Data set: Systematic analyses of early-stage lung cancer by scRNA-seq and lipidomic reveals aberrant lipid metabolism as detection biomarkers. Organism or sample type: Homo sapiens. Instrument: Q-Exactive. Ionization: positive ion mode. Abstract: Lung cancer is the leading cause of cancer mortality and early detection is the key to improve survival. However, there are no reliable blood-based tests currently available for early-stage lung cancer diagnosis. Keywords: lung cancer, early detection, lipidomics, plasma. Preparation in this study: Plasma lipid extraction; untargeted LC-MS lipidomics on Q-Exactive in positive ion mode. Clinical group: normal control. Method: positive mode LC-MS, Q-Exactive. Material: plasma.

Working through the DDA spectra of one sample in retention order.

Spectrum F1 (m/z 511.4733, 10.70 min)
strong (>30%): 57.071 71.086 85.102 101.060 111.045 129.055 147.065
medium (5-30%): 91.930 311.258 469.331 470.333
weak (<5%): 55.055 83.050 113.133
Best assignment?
Ion formula C32H63O4+; adduct and structure open.
Annotated peaks: m/z 55.055 C4H7+; m/z 57.071 C4H9+; m/z 71.086 C5H11+; m/z 83.050 C5H7O+; m/z 85.102 C6H13+; m/z 101.060 C5H9O2+; m/z 111.045 C6H7O2+; m/z 129.055 C6H9O3+; m/z 147.065 C6H11O4+; m/z 311.258 C19H35O3+

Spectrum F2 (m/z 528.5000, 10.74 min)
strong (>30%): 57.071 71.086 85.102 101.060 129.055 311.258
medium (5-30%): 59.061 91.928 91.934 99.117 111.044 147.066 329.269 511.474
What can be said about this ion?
Likely formula C32H62O4 ([M+NH4]+, ion C32H66NO4+). Likely class: Fatty Acyls.
Annotated peaks: m/z 57.071 C4H9+; m/z 71.086 C5H11+; m/z 85.102 C6H13+; m/z 99.117 C7H15+; m/z 101.060 C5H9O2+; m/z 111.044 C6H7O2+; m/z 129.055 C6H9O3+; m/z 147.066 C6H11O4+; m/z 329.269 C19H37O4+; m/z 511.474 C32H63O4+ (loss of NH3)
Structure candidates for C32H62O4 [M+NH4]+, most likely first: bis(11-methyldodecyl) hexanedioate, CC(C)CCCCCCCCCCOC(=O)CCCCC(=O)OCCCCCCCCCCC(C)C (23%); ditridecyl hexanedioate, CCCCCCCCCCCCCOC(=O)CCCCC(=O)OCCCCCCCCCCCCC (6%); bis(3-butylnonyl) hexanedioate, CCCCCCC(CCCC)CCOC(=O)CCCCC(=O)OCCC(CCCC)CCCCCC (5%); not listed (66%)

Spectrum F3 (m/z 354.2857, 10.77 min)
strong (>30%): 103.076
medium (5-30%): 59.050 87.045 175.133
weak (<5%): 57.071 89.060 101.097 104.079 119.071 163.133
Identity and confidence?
Likely formula C17H36O6 ([M+NH4]+, ion C17H40NO6+). Likely class: Organooxygen compounds.
Annotated peaks: m/z 59.050 C3H7O+; m/z 87.045 C4H7O2+; m/z 103.076 C5H11O2+; m/z 175.133 C9H19O3+
Structure candidates for C17H36O6 [M+NH4]+, most likely first: CCCCOCCOCCOCOCCOCCOCCCC (42%); not listed (58%)

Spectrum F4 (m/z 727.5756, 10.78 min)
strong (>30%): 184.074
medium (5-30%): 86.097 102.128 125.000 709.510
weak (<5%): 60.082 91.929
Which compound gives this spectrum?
sphingomyelin; SM 36:3;O2; C41H79N2O6P; [M+H]+.
Annotated peaks: m/z 60.082 C3H10N+; m/z 86.097 C5H12N+; m/z 102.128 C6H16N+; m/z 184.074 C5H15NO4P+

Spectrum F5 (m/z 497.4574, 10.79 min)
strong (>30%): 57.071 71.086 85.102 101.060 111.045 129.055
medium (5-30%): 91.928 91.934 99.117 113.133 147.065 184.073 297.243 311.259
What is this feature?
Ion formula C31H61O4+; adduct and structure open. Likely class: Fatty Acyls.
Annotated peaks: m/z 57.071 C4H9+; m/z 71.086 C5H11+; m/z 85.102 C6H13+; m/z 99.117 C7H15+; m/z 101.060 C5H9O2+; m/z 111.045 C6H7O2+; m/z 113.133 C8H17+; m/z 129.055 C6H9O3+; m/z 147.065 C6H11O4+; m/z 297.243 C18H33O3+; m/z 311.259 C19H35O3+

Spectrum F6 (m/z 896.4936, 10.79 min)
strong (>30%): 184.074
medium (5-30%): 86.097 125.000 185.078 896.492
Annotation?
Unassigned.

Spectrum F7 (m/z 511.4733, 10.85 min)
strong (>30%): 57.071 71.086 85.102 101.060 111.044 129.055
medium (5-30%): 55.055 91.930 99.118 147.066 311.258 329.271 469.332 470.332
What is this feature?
Ion formula C32H63O4+; adduct and structure open. Likely class: Fatty Acyls.
Annotated peaks: m/z 55.055 C4H7+; m/z 57.071 C4H9+; m/z 71.086 C5H11+; m/z 85.102 C6H13+; m/z 99.118 C7H15+; m/z 101.060 C5H9O2+; m/z 111.044 C6H7O2+; m/z 129.055 C6H9O3+; m/z 147.066 C6H11O4+; m/z 311.258 C19H35O3+; m/z 329.271 C19H37O4+

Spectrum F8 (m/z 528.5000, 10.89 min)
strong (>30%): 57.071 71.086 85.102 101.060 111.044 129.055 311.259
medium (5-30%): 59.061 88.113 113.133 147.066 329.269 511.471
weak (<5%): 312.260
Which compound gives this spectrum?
Likely formula C32H62O4 ([M+NH4]+, ion C32H66NO4+).
Annotated peaks: m/z 57.071 C4H9+; m/z 71.086 C5H11+; m/z 85.102 C6H13+; m/z 101.060 C5H9O2+; m/z 111.044 C6H7O2+; m/z 113.133 C8H17+; m/z 129.055 C6H9O3+; m/z 147.066 C6H11O4+; m/z 329.269 C19H37O4+; m/z 511.471 C32H63O4+ (loss of NH3)
Structure candidates for C32H62O4 [M+NH4]+, most likely first: bis(11-methyldodecyl) hexanedioate, CC(C)CCCCCCCCCCOC(=O)CCCCC(=O)OCCCCCCCCCCC(C)C (23%); ditridecyl hexanedioate, CCCCCCCCCCCCCOC(=O)CCCCC(=O)OCCCCCCCCCCCCC (6%); bis(3-butylnonyl) hexanedioate, CCCCCCC(CCCC)CCOC(=O)CCCCC(=O)OCCC(CCCC)CCCCCC (5%); not listed (66%)

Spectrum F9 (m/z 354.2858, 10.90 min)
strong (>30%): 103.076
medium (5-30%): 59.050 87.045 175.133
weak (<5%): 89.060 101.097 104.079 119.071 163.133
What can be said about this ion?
Likely formula C17H36O6 ([M+NH4]+, ion C17H40NO6+).
Annotated peaks: m/z 59.050 C3H7O+; m/z 87.045 C4H7O2+; m/z 103.076 C5H11O2+; m/z 175.133 C9H19O3+
Structure candidates for C17H36O6 [M+NH4]+, most likely first: CCCCOCCOCCOCOCCOCCOCCCC (42%); not listed (58%)

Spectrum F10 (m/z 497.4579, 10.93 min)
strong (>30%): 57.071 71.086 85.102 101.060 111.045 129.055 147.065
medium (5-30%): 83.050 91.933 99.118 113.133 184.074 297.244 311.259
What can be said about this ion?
Ion formula C31H61O4+; adduct and structure open.
Annotated peaks: m/z 57.071 C4H9+; m/z 71.086 C5H11+; m/z 83.050 C5H7O+; m/z 85.102 C6H13+; m/z 99.118 C7H15+; m/z 101.060 C5H9O2+; m/z 111.045 C6H7O2+; m/z 113.133 C8H17+; m/z 129.055 C6H9O3+; m/z 147.065 C6H11O4+; m/z 297.244 C18H33O3+; m/z 311.259 C19H35O3+

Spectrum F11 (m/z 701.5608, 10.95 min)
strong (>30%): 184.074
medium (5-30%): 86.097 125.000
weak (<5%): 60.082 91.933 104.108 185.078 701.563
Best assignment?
SM 34:2;O2, C39H77N2O6P, [M+H]+; sphingomyelin by its class-specific fragments.
Annotated peaks: m/z 86.097 C5H12N+; m/z 184.074 C5H15NO4P+; m/z 701.563 C39H78N2O6P+ precursor

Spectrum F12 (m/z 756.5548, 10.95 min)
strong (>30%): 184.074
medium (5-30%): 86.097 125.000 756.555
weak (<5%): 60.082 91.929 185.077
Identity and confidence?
Lipid: PC 34:3 (C42H78NO8P, [M+H]+).
Annotated peaks: m/z 86.097 C5H12N+; m/z 125.000 C2H6O4P+; m/z 184.074 C5H15NO4P+; m/z 756.555 C42H79NO8P+ precursor

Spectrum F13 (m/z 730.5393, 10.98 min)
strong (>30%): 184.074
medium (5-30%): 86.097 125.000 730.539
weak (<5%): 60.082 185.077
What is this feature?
PC 32:2, C40H76NO8P, [M+H]+; phosphatidylcholine by its class-specific fragments.
Annotated peaks: m/z 86.097 C5H12N+; m/z 125.000 C2H6O4P+; m/z 184.074 C5H15NO4P+; m/z 730.539 C40H77NO8P+ precursor

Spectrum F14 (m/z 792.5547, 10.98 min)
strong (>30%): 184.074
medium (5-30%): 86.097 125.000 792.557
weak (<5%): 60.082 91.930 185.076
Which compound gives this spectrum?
Ion formula C45H79NO8P+; adduct and structure open.
Annotated peaks: m/z 86.097 C5H12N+; m/z 125.000 C2H6O4P+; m/z 184.074 C5H15NO4P+; m/z 792.557 C45H79NO8P+ precursor

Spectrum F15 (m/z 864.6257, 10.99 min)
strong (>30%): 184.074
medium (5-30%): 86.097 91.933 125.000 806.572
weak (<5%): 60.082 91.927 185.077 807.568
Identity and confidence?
No confident match or formula.

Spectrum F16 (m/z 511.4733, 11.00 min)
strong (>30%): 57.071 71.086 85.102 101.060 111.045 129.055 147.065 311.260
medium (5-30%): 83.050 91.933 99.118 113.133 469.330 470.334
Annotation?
Ion formula C32H63O4+; adduct and structure open.
Annotated peaks: m/z 57.071 C4H9+; m/z 71.086 C5H11+; m/z 83.050 C5H7O+; m/z 85.102 C6H13+; m/z 99.118 C7H15+; m/z 101.060 C5H9O2+; m/z 111.045 C6H7O2+; m/z 113.133 C8H17+; m/z 129.055 C6H9O3+; m/z 147.065 C6H11O4+; m/z 311.260 C19H35O3+

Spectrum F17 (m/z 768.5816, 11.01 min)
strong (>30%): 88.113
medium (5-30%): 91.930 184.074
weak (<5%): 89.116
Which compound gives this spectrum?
Unknown.

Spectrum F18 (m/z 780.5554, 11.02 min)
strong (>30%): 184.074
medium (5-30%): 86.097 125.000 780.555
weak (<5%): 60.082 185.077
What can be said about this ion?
PC 36:5, C44H78NO8P, [M+H]+; phosphatidylcholine by its class-specific fragments.
Annotated peaks: m/z 60.082 C3H10N+; m/z 86.097 C5H12N+; m/z 125.000 C2H6O4P+; m/z 184.074 C5H15NO4P+; m/z 780.555 C44H79NO8P+ precursor

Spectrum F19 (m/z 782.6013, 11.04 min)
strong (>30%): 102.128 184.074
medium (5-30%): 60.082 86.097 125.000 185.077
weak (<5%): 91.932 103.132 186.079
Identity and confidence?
Formula only (level 4): ion C45H85NO7P+; adduct uncertain.
Annotated peaks: m/z 60.082 C3H10N+; m/z 86.097 C5H12N+; m/z 102.128 C6H16N+; m/z 125.000 C2H6O4P+; m/z 184.074 C5H15NO4P+

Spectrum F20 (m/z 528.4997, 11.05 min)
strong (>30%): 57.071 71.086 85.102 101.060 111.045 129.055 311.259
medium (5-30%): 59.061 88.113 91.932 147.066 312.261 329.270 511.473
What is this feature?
Likely formula C32H62O4 ([M+NH4]+, ion C32H66NO4+).
Annotated peaks: m/z 57.071 C4H9+; m/z 71.086 C5H11+; m/z 85.102 C6H13+; m/z 101.060 C5H9O2+; m/z 111.045 C6H7O2+; m/z 129.055 C6H9O3+; m/z 147.066 C6H11O4+; m/z 329.270 C19H37O4+; m/z 511.473 C32H63O4+ (loss of NH3)
Structure candidates for C32H62O4 [M+NH4]+, most likely first: bis(11-methyldodecyl) hexanedioate, CC(C)CCCCCCCCCCOC(=O)CCCCC(=O)OCCCCCCCCCCC(C)C (23%); ditridecyl hexanedioate, CCCCCCCCCCCCCOC(=O)CCCCC(=O)OCCCCCCCCCCCCC (6%); bis(3-butylnonyl) hexanedioate, CCCCCCC(CCCC)CCOC(=O)CCCCC(=O)OCCC(CCCC)CCCCCC (5%); not listed (66%)

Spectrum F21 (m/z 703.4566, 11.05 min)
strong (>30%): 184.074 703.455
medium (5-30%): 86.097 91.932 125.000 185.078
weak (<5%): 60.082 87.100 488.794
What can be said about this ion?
Unknown.

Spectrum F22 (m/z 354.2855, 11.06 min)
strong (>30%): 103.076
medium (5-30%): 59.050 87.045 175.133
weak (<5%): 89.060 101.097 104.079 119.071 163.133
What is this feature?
Likely formula C17H36O6 ([M+NH4]+, ion C17H40NO6+). Likely class: Organooxygen compounds.
Annotated peaks: m/z 59.050 C3H7O+; m/z 87.045 C4H7O2+; m/z 103.076 C5H11O2+; m/z 175.133 C9H19O3+
Structure candidates for C17H36O6 [M+NH4]+, most likely first: CCCCOCCOCCOCOCCOCCOCCCC (42%); not listed (58%)

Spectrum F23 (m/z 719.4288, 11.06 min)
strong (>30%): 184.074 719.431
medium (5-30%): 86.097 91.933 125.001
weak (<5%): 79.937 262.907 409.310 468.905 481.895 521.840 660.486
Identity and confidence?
No confident match or formula.

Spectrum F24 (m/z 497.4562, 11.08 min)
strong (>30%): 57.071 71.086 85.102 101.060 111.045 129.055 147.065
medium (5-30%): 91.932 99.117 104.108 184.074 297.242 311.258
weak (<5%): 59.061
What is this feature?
Ion formula C31H61O4+; adduct and structure open.
Annotated peaks: m/z 57.071 C4H9+; m/z 71.086 C5H11+; m/z 85.102 C6H13+; m/z 99.117 C7H15+; m/z 101.060 C5H9O2+; m/z 111.045 C6H7O2+; m/z 129.055 C6H9O3+; m/z 147.065 C6H11O4+; m/z 297.242 C18H33O3+; m/z 311.258 C19H35O3+

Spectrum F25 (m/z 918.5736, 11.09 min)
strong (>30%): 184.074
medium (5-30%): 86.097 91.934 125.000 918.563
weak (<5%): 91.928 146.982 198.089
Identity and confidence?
Unknown.

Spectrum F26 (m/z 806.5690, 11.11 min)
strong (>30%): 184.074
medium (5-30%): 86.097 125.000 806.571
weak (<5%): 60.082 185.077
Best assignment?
Fragments are those of a phosphatidylcholine. Mass fits PC 38:6, C46H80NO8P, as [M+H]+.
Annotated peaks: m/z 86.097 C5H12N+; m/z 125.000 C2H6O4P+; m/z 184.074 C5H15NO4P+; m/z 806.571 C46H81NO8P+ precursor

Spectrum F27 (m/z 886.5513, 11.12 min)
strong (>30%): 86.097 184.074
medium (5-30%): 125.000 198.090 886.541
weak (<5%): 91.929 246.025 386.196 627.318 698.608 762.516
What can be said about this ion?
Unassigned.

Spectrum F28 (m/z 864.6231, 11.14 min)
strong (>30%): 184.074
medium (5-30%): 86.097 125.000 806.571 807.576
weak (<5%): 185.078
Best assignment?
Unassigned.

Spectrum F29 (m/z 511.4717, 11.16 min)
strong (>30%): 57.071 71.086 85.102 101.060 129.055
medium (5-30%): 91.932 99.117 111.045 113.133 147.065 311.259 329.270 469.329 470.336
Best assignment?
Ion formula C32H63O4+; adduct and structure open.
Annotated peaks: m/z 57.071 C4H9+; m/z 71.086 C5H11+; m/z 85.102 C6H13+; m/z 99.117 C7H15+; m/z 101.060 C5H9O2+; m/z 111.045 C6H7O2+; m/z 113.133 C8H17+; m/z 129.055 C6H9O3+; m/z 147.065 C6H11O4+; m/z 311.259 C19H35O3+; m/z 329.270 C19H37O4+

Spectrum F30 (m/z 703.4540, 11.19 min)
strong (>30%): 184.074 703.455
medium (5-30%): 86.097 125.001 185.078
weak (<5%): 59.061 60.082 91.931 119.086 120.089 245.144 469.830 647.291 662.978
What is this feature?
Unassigned.
